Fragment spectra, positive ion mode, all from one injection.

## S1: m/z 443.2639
{"mzs": [75.0442,103.0391,159.0290,131.0341,95.0856,425.2538,57.0339,69.0700,81.0700,109.1013,85.0285,55.0182,97.1013,141.0184,249.2214,139.1120,83.0856,57.0702], "intensities": [999,539,407,297,281,259,257,242,204,183,174,150,146,145,140,137,132,112], "ion": ["C3H7O2+","C4H7O3+","C6H7O5+","C5H7O4+","C7H11+","C23H37O7+ loss of H2O","C3H5O+","C5H9+","C6H9+","C8H13+","C4H5O2+","C3H3O+","C7H13+","C6H5O4+","C17H29O+ loss of C6H10O7","C9H15O+","C6H11+","C4H9+"]}
ID: Best ion formula, uncertain: C23H39O8+. Confidence 0.81. It comes off at 425 s.

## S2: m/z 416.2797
{"mzs": [398.2688,200.0919,156.1020,168.1020,380.2584,399.2722,416.2799,161.1325,344.2217,326.2115,163.1482,302.2113,119.0856,182.1176,213.1641,374.2690,95.0856,214.1075], "intensities": [999,825,266,242,184,169,148,128,128,124,100,81,79,78,74,73,69,67], "ion": ["C25H36NO3+ loss of H2O","C9H14NO4+","C8H14NO2+","C9H14NO2+","C25H34NO2+ loss of 2 H2O","","C25H38NO4+ (precursor)","C12H17+","C21H30NO3+ loss of C4H8O","C21H28NO2+ loss of C4H10O2","C12H19+","C19H28NO2+ loss of C6H10O2","C9H11+","C10H16NO2+","C16H21+","C23H36NO3+ loss of C2H2O","C7H11+","C10H16NO4+"]}
ID: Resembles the [M+H]+ spectrum of a known compound (CCC(C)c1c(O)c(C(=O)C2C3C(C)CC(C)CC3C=CC2C2(C)OC2C)c(O)n1C, m/z 430.2952); the precursor differs by -CH2. So [M+H]+ of C25H37NO4. Probably one CH2 fewer (demethylated form or lower homolog); the site is not known. Treat the relationship as a lead only. It comes off at 430 s.

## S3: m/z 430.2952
{"mzs": [214.1075,412.2847,170.1177,182.1177,394.2741,430.2947,413.2879,358.2375,340.2269,161.1326,196.0967,316.2268,163.1482,215.1109,196.1335,388.2846,225.1639,213.1637], "intensities": [999,808,298,266,170,147,139,130,115,106,82,77,67,66,64,63,62,58], "ion": ["C10H16NO4+","C26H38NO3+ loss of H2O","C9H16NO2+","C10H16NO2+","C26H36NO2+ loss of 2 H2O","C26H40NO4+ (precursor)","","C22H32NO3+ loss of C4H8O","C22H30NO2+ loss of C4H10O2","C12H17+","C10H14NO3+","C20H30NO2+ loss of C6H10O2","C12H19+","","C11H18NO2+","C24H38NO3+ loss of C2H2O","C17H21+","C16H21+"]}
ID: [M+H]+ of C26H39NO4; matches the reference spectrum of CCC(C)c1c(O)c(C(=O)C2C3C(C)CC(C)CC3C=CC2C2(C)OC2C)c(O)n1C. It comes off at 434 s.

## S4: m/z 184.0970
{"mzs": [184.0968,139.0755,125.0598,167.0704,166.0859,142.0498,143.0342,142.0865,157.0861,81.0699,121.1011,97.0648,141.0545,93.0699,167.1067,72.0808,111.0805,86.0600], "intensities": [999,351,261,211,86,85,62,61,47,46,46,38,36,36,34,34,33,31], "ion": ["C9H14NO3+ (precursor)","C8H11O2+ loss of CH3NO","C7H9O2+ loss of C2H5NO","C9H11O3+ loss of NH3","C9H12NO2+ loss of H2O","C6H8NO3+ loss of C3H6","","C7H12NO2+ loss of C2H2O","C8H13O3+ loss of HCN","C6H9+ loss of C3H5NO3","","C6H9O+ loss of C3H5NO2","C7H9O3+ loss of C2H5N","C7H9+ loss of C2H5NO3","","C4H10N+ loss of C5H4O3","C7H11O+ loss of C2H3NO2","C4H8NO+ loss of C5H6O2"]}
ID: Composition C9H14NO3+; not identified further. Confidence 1.00. It comes off at 435 s.

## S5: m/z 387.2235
{"mzs": [72.0809,185.1286,213.1234,312.1918,387.2245,86.0600,214.1072,313.1950,186.1320,175.1078,214.1269,199.1448,170.1176,368.2583,73.0842,173.1328,325.3297,171.1493], "intensities": [999,896,777,563,221,190,77,65,56,49,46,45,36,36,28,25,23,21], "ion": ["C4H10N+","C9H17N2O2+","C10H17N2O3+ loss of C7H14N2O3","C15H26N3O4+ loss of C2H5NO2","C17H31N4O6+ (precursor)","C4H8NO+","C10H16NO4+ loss of C7H15N3O2","","","C7H15N2O3+","","C10H19N2O2+ loss of C7H12N2O4","","","","","",""]}
ID: Ion C17H31N4O6+, likely [M+H]+ of C17H30N4O6; structure open. Class: Polypeptides. Confidence 1.00. It comes off at 436 s.
Ranked candidates for C17H30N4O6 [M+H]+: CC(C)C(NC(=O)C1CC(O)CN1)C(=O)NC(C(=O)NCC(=O)O)C(C)C (in silico) (20%); something else (80%)

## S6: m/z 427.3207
{"mzs": [69.0700,427.3215,83.0856,214.1076,81.0700,57.0702,95.0856,285.1851,409.3093,105.0700,161.1325,107.0856,125.1326,109.1013,119.0856,93.0700,165.0912,121.1013], "intensities": [999,724,357,285,237,210,203,182,171,170,164,153,143,135,127,114,113,113], "ion": ["C5H9+","C28H43O3+ (precursor)","C6H11+","","C6H9+","C4H9+","C7H11+","C19H25O2+ loss of C9H18O","C28H41O2+ loss of H2O","C8H9+","C12H17+","C8H11+","C9H17+","C8H13+","C9H11+","C7H9+","C10H13O2+",""]}
ID: Composition C28H43O3+; not identified further. Class: Steroids and steroid derivatives. Confidence 1.00. It comes off at 439 s.

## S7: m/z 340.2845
{"mzs": [340.2845,60.0447,298.2741,81.0700,83.0856,95.0856,283.2635,69.0700,97.1013,102.0915,109.1013,280.2637,142.1591,263.2370,123.1169,67.0544,55.0546,57.0702], "intensities": [999,250,163,142,137,136,128,127,115,105,93,88,79,65,60,54,52,51], "ion": ["C20H38NO3+ (precursor)","C2H6NO+","C18H36NO2+ loss of C2H2O","C6H9+","C6H11+","C7H11+","C18H35O2+ loss of C2H3NO","C5H9+","C7H13+","C5H12NO+","C8H13+","C18H34NO+ loss of C2H4O2","C9H20N+ loss of C11H18O3","C18H31O+ loss of C2H7NO2","","C5H7+","C4H7+","C4H9+"]}
ID: Ion C20H38NO3+, likely [M+H]+ of C20H37NO3; structure open. Class: Fatty Acyls. Confidence 0.78. It comes off at 444 s.

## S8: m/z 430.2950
{"mzs": [214.1075,412.2847,170.1176,182.1177,394.2742,413.2881,430.2950,358.2378,340.2271,161.1325,316.2270,196.0967,215.1109,163.1482,196.1335,213.1638,384.2895,388.2849], "intensities": [999,826,293,258,173,159,136,126,109,103,76,72,70,63,61,55,54,53], "ion": ["C10H16NO4+","C26H38NO3+ loss of H2O","C9H16NO2+","C10H16NO2+","C26H36NO2+ loss of 2 H2O","","C26H40NO4+ (precursor)","C22H32NO3+ loss of C4H8O","C22H30NO2+ loss of C4H10O2","C12H17+","C20H30NO2+ loss of C6H10O2","C10H14NO3+","","C12H19+","C11H18NO2+","C16H21+","C25H38NO2+ loss of CH2O2","C24H38NO3+ loss of C2H2O"]}
ID: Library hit: CCC(C)c1c(O)c(C(=O)C2C3C(C)CC(C)CC3C=CC2C2(C)OC2C)c(O)n1C; C26H39NO4; [M+H]+. It comes off at 445 s.

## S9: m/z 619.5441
{"mzs": [95.0856,109.1013,121.1013,135.1169,81.0700,149.1326,107.0856,123.1169,163.1482,161.1325,147.1169,93.0700,133.1013,189.1639,127.1118,119.0856,175.1482,203.1796], "intensities": [999,991,867,763,676,648,562,506,486,442,400,393,390,371,363,350,336,317], "ion": ["C7H11+","C8H13+","","C10H15+","C6H9+","C11H17+","C8H11+","","C12H19+","C12H17+","C11H15+","C7H9+","C10H13+","C14H21+","C8H15O+","C9H11+","C13H19+","C15H23+"]}
ID: Level 4: C43H71O2+. It comes off at 446 s.

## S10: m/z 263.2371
{"mzs": [263.2371,95.0856,81.0700,109.1013,245.2265,67.0544,123.1169,121.1013,83.0856,93.0699,161.1326,133.1013,137.1326,135.1169,147.1169,107.0856,149.1326,175.1483], "intensities": [999,589,565,392,356,331,221,148,113,113,111,108,106,103,99,99,94,94], "ion": ["C18H31O+ (precursor)","C7H11+ loss of C11H20O","C6H9+ loss of C12H22O","C8H13+ loss of C10H18O","C18H29+ loss of H2O","C5H7+ loss of C13H24O","","","C6H11+ loss of C12H20O","C7H9+ loss of C11H22O","C12H17+ loss of C6H14O","C10H13+ loss of C8H18O","C10H17+ loss of C8H14O","C10H15+ loss of C8H16O","C11H15+ loss of C7H16O","C8H11+ loss of C10H20O","C11H17+ loss of C7H14O","C13H19+ loss of C5H12O"]}
ID: Composition C18H31O+; not identified further. Class: Fatty Acyls. Confidence 1.00. It comes off at 449 s.

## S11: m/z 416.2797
{"mzs": [398.2688,200.0918,156.1020,168.1019,380.2584,399.2721,416.2795,344.2217,326.2115,161.1325,163.1481,302.2111,214.1073,182.1175,374.2688,213.1638,182.0813,370.2736], "intensities": [999,836,270,259,191,177,153,140,119,115,84,80,75,75,71,64,55,52], "ion": ["C25H36NO3+ loss of H2O","C9H14NO4+","C8H14NO2+","C9H14NO2+","C25H34NO2+ loss of 2 H2O","","C25H38NO4+ (precursor)","C21H30NO3+ loss of C4H8O","C21H28NO2+ loss of C4H10O2","C12H17+","C12H19+","C19H28NO2+ loss of C6H10O2","C10H16NO4+","C10H16NO2+","C23H36NO3+ loss of C2H2O","C16H21+","C9H12NO3+","C24H36NO2+ loss of CH2O2"]}
ID: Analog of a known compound (CCC(C)c1c(O)c(C(=O)C2C3C(C)CC(C)CC3C=CC2C2(C)OC2C)c(O)n1C); mass difference -14.0157, -CH2. Ion C25H38NO4+, neutral C25H37NO4. Probably one CH2 fewer (demethylated form or lower homolog); the site is not known. The formula is firmer than the structure. It comes off at 452 s.

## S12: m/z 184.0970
{"mzs": [184.0969,139.0755,125.0598,167.0704,166.0859,142.0499,142.0863,69.0700,157.0860,149.1326,81.0699,143.0342,97.0648,83.0856,121.1012,167.1431,111.0805,95.0855], "intensities": [999,345,258,205,96,73,52,51,51,48,48,48,47,47,43,40,39,36], "ion": ["C9H14NO3+ (precursor)","C8H11O2+ loss of CH3NO","C7H9O2+ loss of C2H5NO","C9H11O3+ loss of NH3","C9H12NO2+ loss of H2O","C6H8NO3+ loss of C3H6","C7H12NO2+ loss of C2H2O","C5H9+ loss of C4H5NO3","C8H13O3+ loss of HCN","","C6H9+ loss of C3H5NO3","","C6H9O+ loss of C3H5NO2","C6H11+ loss of C3H3NO3","","","C7H11O+ loss of C2H3NO2","C7H11+ loss of C2H3NO3"]}
ID: Composition C9H14NO3+; not identified further. Confidence 1.00. It comes off at 452 s.

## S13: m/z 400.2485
{"mzs": [201.1640,196.0970,200.0919,400.2432,145.1013,81.0709,95.0856,107.0856,105.0700,109.1013,382.2341,168.1019,201.0954,159.1169,121.1013,178.0865,83.0865,119.0857], "intensities": [999,362,332,319,306,278,271,256,230,214,210,176,173,166,146,146,127,120], "ion": ["C15H21+ loss of C9H13NO4","C10H14NO3+","C9H14NO4+","","C11H13+","","C7H11+","C8H11+","C8H9+","C8H13+","","C9H14NO2+","","C12H15+","","C10H12NO2+","C6H11+","C9H11+"]}
ID: Ion C24H34NO4+, likely [M+H]+ of C24H33NO4; structure open. Confidence 0.95. It comes off at 453 s.
Ranked candidates for C24H33NO4 [M+H]+: CC=CC=CC1C=CC2CC(C)CCC2C1(C)C(=O)C1C(=O)NC(C(C)O)C1=O (17%); CC=CC=CC1C=CC2CC(C)CCC2C1(C)C(=O)C1=C(O)C(CO)N(C)C1=O (in silico) (7%); something else (76%)

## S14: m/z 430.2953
{"mzs": [214.1075,412.2847,170.1176,182.1177,394.2740,413.2881,358.2377,430.2952,340.2270,161.1325,196.0968,316.2271,215.1109,388.2850,213.1638,225.1640,196.1335,163.1482], "intensities": [999,839,300,259,193,146,129,123,113,103,80,74,63,61,58,58,58,57], "ion": ["C10H16NO4+","C26H38NO3+ loss of H2O","C9H16NO2+","C10H16NO2+","C26H36NO2+ loss of 2 H2O","","C22H32NO3+ loss of C4H8O","C26H40NO4+ (precursor)","C22H30NO2+ loss of C4H10O2","C12H17+","C10H14NO3+","C20H30NO2+ loss of C6H10O2","","C24H38NO3+ loss of C2H2O","C16H21+","C17H21+","C11H18NO2+","C12H19+"]}
ID: C26H39NO4, [M+H]+, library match (level 2). SMILES CCC(C)c1c(O)c(C(=O)C2C3C(C)CC(C)CC3C=CC2C2(C)OC2C)c(O)n1C. It comes off at 456 s.

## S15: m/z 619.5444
{"mzs": [95.0856,109.1012,121.1012,135.1169,81.0699,149.1326,107.0856,123.1168,163.1482,93.0699,161.1325,147.1169,133.1013,153.1274,189.1639,127.1118,175.1482,119.0856], "intensities": [999,983,855,764,672,619,570,533,489,404,399,393,377,370,354,346,343,341], "ion": ["C7H11+","C8H13+","","C10H15+","C6H9+","C11H17+","C8H11+","","C12H19+","C7H9+","C12H17+","C11H15+","C10H13+","C10H17O+","C14H21+","C8H15O+","C13H19+","C9H11+"]}
ID: The ion is best explained as C43H71O2+. It comes off at 457 s.

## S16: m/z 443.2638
{"mzs": [75.0442,103.0391,159.0289,69.0701,131.0341,95.0856,81.0700,109.1013,57.0339,425.2549,97.1013,83.0856,85.0285,123.1169,139.1119,55.0182,161.1326,57.0702], "intensities": [999,537,413,341,280,278,214,201,195,183,164,155,150,128,124,120,114,112], "ion": ["C3H7O2+","C4H7O3+","C6H7O5+","C5H9+","C5H7O4+","C7H11+","C6H9+","C8H13+","C3H5O+","C23H37O7+ loss of H2O","C7H13+","C6H11+","C4H5O2+","","C9H15O+","C3H3O+","C12H17+","C4H9+"]}
ID: Best ion formula, uncertain: C23H39O8+. Confidence 0.81. It comes off at 458 s.

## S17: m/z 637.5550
{"mzs": [109.1013,95.0856,121.1012,81.0700,135.1169,149.1326,107.0856,123.1169,163.1482,161.1326,93.0700,133.1013,147.1169,119.0856,189.1638,175.1483,127.1118,153.1275], "intensities": [999,976,840,757,719,639,570,538,514,431,420,399,379,370,337,326,322,321], "ion": ["C8H13+","C7H11+","","C6H9+","C10H15+","C11H17+","C8H11+","","C12H19+","C12H17+","C7H9+","C10H13+","C11H15+","C9H11+","C14H21+","C13H19+","C8H15O+","C10H17O+"]}
ID: C43H73O3+ fits the precursor and fragments; [M+H]+ of C43H72O3. Structure not assigned. It comes off at 458 s.

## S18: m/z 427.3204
{"mzs": [69.0700,83.0855,409.3102,57.0702,285.1849,125.1325,427.3225,391.2995,267.1745,214.1075,95.0855,81.0699,283.1693,107.0855,161.1325,145.1012,135.1169,239.1794], "intensities": [999,287,213,173,132,132,114,110,109,88,80,80,74,73,68,66,65,56], "ion": ["C5H9+","C6H11+","C28H41O2+ loss of H2O","C4H9+","C19H25O2+ loss of C9H18O","C9H17+","C28H43O3+ (precursor)","C28H39O+ loss of 2 H2O","C19H23O+ loss of C9H20O2","","C7H11+","C6H9+","C19H23O2+ loss of C9H20O","C8H11+","C12H17+","C11H13+","C10H15+","C18H23+ loss of C10H20O3"]}
ID: Composition C28H43O3+; not identified further. Class: Steroids and steroid derivatives. Confidence 1.00. It comes off at 460 s.

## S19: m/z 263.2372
{"mzs": [263.2370,95.0856,81.0699,109.1012,245.2265,67.0544,123.1169,121.1012,93.0699,133.1013,83.0855,107.0855,147.1169,161.1325,149.1326,137.1327,135.1168,151.1483], "intensities": [999,551,520,381,353,328,214,144,115,114,110,104,101,100,99,98,92,89], "ion": ["C18H31O+ (precursor)","C7H11+ loss of C11H20O","C6H9+ loss of C12H22O","C8H13+ loss of C10H18O","C18H29+ loss of H2O","C5H7+ loss of C13H24O","","","C7H9+ loss of C11H22O","C10H13+ loss of C8H18O","C6H11+ loss of C12H20O","C8H11+ loss of C10H20O","C11H15+ loss of C7H16O","C12H17+ loss of C6H14O","C11H17+ loss of C7H14O","C10H17+ loss of C8H14O","C10H15+ loss of C8H16O","C11H19+ loss of C7H12O"]}
ID: Composition C18H31O+; not identified further. Class: Fatty Acyls. May be an in-source fragment. Confidence 1.00. It comes off at 461 s.

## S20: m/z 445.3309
{"mzs": [427.3208,69.0700,445.3316,409.3102,83.0855,428.3250,125.1325,57.0702,81.0336,283.1694,385.3103,285.1849,381.3153,189.0910,81.0699,107.0856,95.0855,149.1324], "intensities": [999,837,364,341,253,192,177,150,129,124,116,115,110,101,84,83,79,77], "ion": ["C28H43O3+ loss of H2O","C5H9+","C28H45O4+ (precursor)","C28H41O2+ loss of 2 H2O","C6H11+","","C9H17+","C4H9+","C5H5O+","","C26H41O2+ loss of C2H4O2","C19H25O2+ loss of C9H20O2","C27H41O+ loss of CH2O2 + H2O","C12H13O2+","C6H9+","C8H11+","C7H11+","C11H17+"]}
ID: Composition C28H45O4+; not identified further. Confidence 1.00. It comes off at 462 s.

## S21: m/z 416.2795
{"mzs": [398.2688,200.0918,347.1407,156.1019,168.1019,380.2584,399.2722,416.2796,344.2220,333.0889,326.2114,161.1326,375.1355,163.1481,302.2114,214.1075,291.0786,182.1177], "intensities": [999,894,604,273,248,200,191,141,140,140,121,115,113,94,85,84,78,77], "ion": ["C25H36NO3+ loss of H2O","C9H14NO4+","","C8H14NO2+","C9H14NO2+","C25H34NO2+ loss of 2 H2O","","C25H38NO4+ (precursor)","C21H30NO3+ loss of C4H8O","","C21H28NO2+ loss of C4H10O2","C12H17+","","C12H19+","C19H28NO2+ loss of C6H10O2","C10H16NO4+","","C10H16NO2+"]}
ID: Ion C25H38NO4+, likely [M+H]+ of C25H37NO4; structure open. Confidence 0.96. It comes off at 463 s.
Ranked candidates for C25H37NO4 [M+H]+: CC1CC(C)C2C(C=CC(C3(C)OC3C)C2C(=O)C2=C(O)C(C(C)C)N(C)C2=O)C1 (30%); something else (70%)

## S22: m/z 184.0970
{"mzs": [184.0969,139.0755,125.0598,167.0704,166.0860,142.0497,143.0341,142.0863,157.0860,121.1013,97.0649,81.0700,167.1066,121.0649,141.0546,141.9833,83.0491,72.0808], "intensities": [999,347,263,226,91,83,63,51,51,44,42,40,34,33,31,30,29,28], "ion": ["C9H14NO3+ (precursor)","C8H11O2+ loss of CH3NO","C7H9O2+ loss of C2H5NO","C9H11O3+ loss of NH3","C9H12NO2+ loss of H2O","C6H8NO3+ loss of C3H6","","C7H12NO2+ loss of C2H2O","C8H13O3+ loss of HCN","","C6H9O+ loss of C3H5NO2","C6H9+ loss of C3H5NO3","","C8H9O+ loss of CH5NO2","C7H9O3+ loss of C2H5N","","C5H7O+ loss of C4H7NO2","C4H10N+ loss of C5H4O3"]}
ID: Ion C9H14NO3+, likely [M+H]+ of C9H13NO3; structure open. Confidence 0.88. It comes off at 463 s.
Ranked candidates for C9H13NO3 [M+H]+: 3-Aipta, CC(=O)C1=C(O)C(C(C)C)NC1=O (15%); something else (85%)

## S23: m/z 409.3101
{"mzs": [409.3103,69.0700,267.1744,391.2994,83.0856,57.0702,363.2683,214.1075,173.0963,81.0700,285.1852,95.0856,145.1012,283.1699,107.0856,135.1169,191.1068,125.1326], "intensities": [999,919,344,285,272,180,162,157,157,138,129,127,105,105,105,103,100,91], "ion": ["C28H41O2+ (precursor)","C5H9+","C19H23O+ loss of C9H18O","C28H39O+ loss of H2O","C6H11+","C4H9+","C26H35O+ loss of C2H6O","","C12H13O+","C6H9+","C19H25O2+ loss of C9H16","C7H11+","C11H13+","C19H23O2+ loss of C9H18","C8H11+","C10H15+","C12H15O2+","C9H17+"]}
ID: Best ion formula, uncertain: C28H41O2+. Confidence 0.81. It comes off at 463 s.

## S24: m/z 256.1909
{"mzs": [167.1431,83.0856,95.0856,256.1912,149.1326,69.0700,57.0702,111.0806,109.1013,97.0649,73.0649,97.1013,107.0856,123.1169,238.1803,121.1012,168.1463,81.0700], "intensities": [999,457,204,188,162,142,136,130,114,114,109,99,94,89,76,69,55,53], "ion": ["C11H19O+ loss of C3H7NO2","C6H11+ loss of C8H15NO3","C7H11+ loss of C7H15NO3","C14H26NO3+ (precursor)","C11H17+ loss of C3H9NO3","C5H9+ loss of C9H17NO3","C4H9+ loss of C10H17NO3","C7H11O+ loss of C7H15NO2","C8H13+ loss of C6H13NO3","C6H9O+ loss of C8H17NO2","C4H9O+ loss of C10H17NO2","C7H13+ loss of C7H13NO3","C8H11+ loss of C6H15NO3","","C14H24NO2+ loss of H2O","","","C6H9+ loss of C8H17NO3"]}
ID: Composition C14H26NO3+; not identified further. Confidence 1.00. It comes off at 463 s.

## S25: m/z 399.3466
{"mzs": [143.0704,303.3047,139.0755,97.1013,107.0856,363.3258,95.0856,93.0700,81.0700,83.0856,97.0649,69.0700,201.1640,153.0911,109.1013,121.1013,57.0702,111.1169], "intensities": [999,631,625,379,376,360,354,330,323,310,282,273,264,263,254,250,232,214], "ion": ["C7H11O3+","C22H39+ loss of C2H8O4","C8H11O2+","C7H13+","C8H11+","C24H43O2+ loss of 2 H2O","C7H11+","C7H9+","C6H9+","C6H11+","C6H9O+","C5H9+","C15H21+ loss of C9H26O4","C9H13O2+","C8H13+","","C4H9+","C8H15+"]}
ID: Composition C24H47O4+; not identified further. Confidence 0.98. It comes off at 464 s.

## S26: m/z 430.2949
{"mzs": [214.1074,412.2845,170.1176,182.1176,394.2739,413.2878,430.2948,358.2375,340.2269,161.1325,316.2269,196.0967,196.1333,215.1107,388.2848,163.1481,213.1638,225.1638], "intensities": [999,873,316,271,192,153,137,133,117,95,80,77,63,61,60,60,57,57], "ion": ["C10H16NO4+","C26H38NO3+ loss of H2O","C9H16NO2+","C10H16NO2+","C26H36NO2+ loss of 2 H2O","","C26H40NO4+ (precursor)","C22H32NO3+ loss of C4H8O","C22H30NO2+ loss of C4H10O2","C12H17+","C20H30NO2+ loss of C6H10O2","C10H14NO3+","C11H18NO2+","","C24H38NO3+ loss of C2H2O","C12H19+","C16H21+","C17H21+"]}
ID: [M+H]+ of C26H39NO4; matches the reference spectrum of CCC(C)c1c(O)c(C(=O)C2C3C(C)CC(C)CC3C=CC2C2(C)OC2C)c(O)n1C. It comes off at 466 s.

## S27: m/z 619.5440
{"mzs": [109.1012,95.0855,121.1012,135.1169,81.0699,149.1325,107.0855,123.1168,163.1481,161.1325,93.0699,147.1168,133.1012,119.0856,175.1482,189.1638,127.1117,203.1795], "intensities": [999,958,823,699,667,605,579,484,450,429,411,378,356,336,333,332,311,279], "ion": ["C8H13+","C7H11+","","C10H15+","C6H9+","C11H17+","C8H11+","","C12H19+","C12H17+","C7H9+","C11H15+","C10H13+","C9H11+","C13H19+","C14H21+","C8H15O+","C15H23+"]}
ID: Level 4: C43H71O2+. It comes off at 469 s.

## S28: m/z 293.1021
{"mzs": [257.0809,275.0914,229.0860,258.0844,239.0702,201.0910,213.0912,231.1014,293.0998,211.0755,276.0950,137.0615,203.1066,275.2006,247.0949,197.0599], "intensities": [999,361,219,91,61,59,50,47,41,37,29,28,28,27,27,26], "ion": ["C15H13O4+ loss of 2 H2O","C15H15O5+ loss of H2O","C14H13O3+ loss of CH2O2 + H2O","","C15H11O3+ loss of 3 H2O","","C14H13O2+ loss of CH4O4","C14H15O3+ loss of CH2O3","C15H17O6+ (precursor)","","","","C13H15O2+ loss of C2H2O4","","",""]}
ID: [M+H]+ of Altenuene (C15H16O6); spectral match. COc1cc(O)c2c(c1)C1=CC(O)C(O)CC1(C)OC2=O. Belongs to Organoheterocyclic compounds > Benzopyrans. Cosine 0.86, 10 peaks. It comes off at 469 s.

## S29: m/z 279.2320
{"mzs": [81.0699,95.0856,279.2319,67.0544,109.1013,149.0234,123.1169,137.1325,69.0700,83.0856,263.2371,121.1013,93.0700,107.0856,135.1169,245.2264,97.1012,149.1327], "intensities": [999,994,723,629,582,401,368,209,200,198,173,167,156,147,139,130,127,117], "ion": ["C6H9+ loss of C12H22O2","C7H11+ loss of C11H20O2","C18H31O2+ (precursor)","C5H7+","C8H13+ loss of C10H18O2","","","C10H17+ loss of C8H14O2","C5H9+","C6H11+ loss of C12H20O2","","","C7H9+ loss of C11H22O2","C8H11+ loss of C10H20O2","C10H15+ loss of C8H16O2","","C7H13+ loss of C11H18O2","C11H17+ loss of C7H14O2"]}
ID: Composition C18H31O2+; not identified further. Class: Fatty Acyls. Confidence 1.00. It comes off at 471 s.

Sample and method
Species: Alternaria
MS platform: Q Exactive
Material: fungal culture extract
Time: 3 weeks
Extract: ethyl acetate
Method: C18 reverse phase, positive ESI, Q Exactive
Study: Chemical and Genetic Fungal Diversity
Keywords: LCMS, ALTERNARIA
MassIVE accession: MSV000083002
